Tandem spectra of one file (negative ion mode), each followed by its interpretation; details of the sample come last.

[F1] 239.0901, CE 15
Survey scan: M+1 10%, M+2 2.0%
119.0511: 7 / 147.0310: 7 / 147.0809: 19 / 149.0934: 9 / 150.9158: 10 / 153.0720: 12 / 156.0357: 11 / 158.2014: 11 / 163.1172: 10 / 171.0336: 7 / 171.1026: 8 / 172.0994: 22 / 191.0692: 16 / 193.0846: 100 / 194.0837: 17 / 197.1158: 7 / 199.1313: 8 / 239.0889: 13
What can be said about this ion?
Composition C10H16NaO5-; not identified further. Another ion of the same compound would help confirm this. RT = 3.2 min.
Annotated peaks: 119.0511 C8H7O- | 147.0310 C5H7O5- (loss of C5H9Na) | 147.0809 C10H11O- (loss of H5NaO4) | 149.0934 C8H14NaO- (loss of C2H2O4) | 171.1026 C9H15O3- (loss of CHNaO2) | 191.0692 C9H12NaO3- (loss of CH4O2) | 193.0846 C9H14NaO3- (loss of CH2O2) | 239.0889 C10H16NaO5- (precursor)

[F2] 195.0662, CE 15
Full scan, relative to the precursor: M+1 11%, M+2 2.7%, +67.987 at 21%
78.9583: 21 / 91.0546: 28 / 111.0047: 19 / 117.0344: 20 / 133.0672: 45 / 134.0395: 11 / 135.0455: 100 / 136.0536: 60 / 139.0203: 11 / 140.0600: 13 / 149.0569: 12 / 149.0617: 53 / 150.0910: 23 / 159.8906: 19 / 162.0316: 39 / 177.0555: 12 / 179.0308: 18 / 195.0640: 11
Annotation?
Composition C10H11O4-; not identified further. RT = 3.3 min.
Annotated peaks: 91.0546 C7H7- | 117.0344 C8H5O- (loss of C2H6O3) | 133.0672 C9H9O- (loss of CH2O3) | 135.0455 C8H7O2- (loss of C2H4O2) | 149.0617 C9H9O2- (loss of CH2O2) | 177.0555 C10H9O3- (loss of H2O) | 195.0640 C10H11O4- (precursor)

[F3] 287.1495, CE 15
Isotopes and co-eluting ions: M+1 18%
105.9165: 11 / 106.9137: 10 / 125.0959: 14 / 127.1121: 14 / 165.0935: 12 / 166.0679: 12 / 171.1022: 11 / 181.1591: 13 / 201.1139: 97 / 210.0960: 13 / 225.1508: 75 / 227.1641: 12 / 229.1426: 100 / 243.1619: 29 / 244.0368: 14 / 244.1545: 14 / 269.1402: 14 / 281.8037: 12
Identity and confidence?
Ion formula probably C14H23O6-. RT = 4.1 min.
Annotated peaks: 125.0959 C8H13O- | 127.1121 C8H15O- | 171.1022 C9H15O3- | 181.1591 C12H21O- | 201.1139 C10H17O4- (loss of C4H6O2) | 225.1508 C13H21O3- (loss of CH2O3) | 229.1426 C12H21O4- (loss of C2H2O2) | 243.1619 C13H23O4- (loss of CO2) | 269.1402 C14H21O5- (loss of H2O)

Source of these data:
Acquired on: Waters SYNAPT G2-S
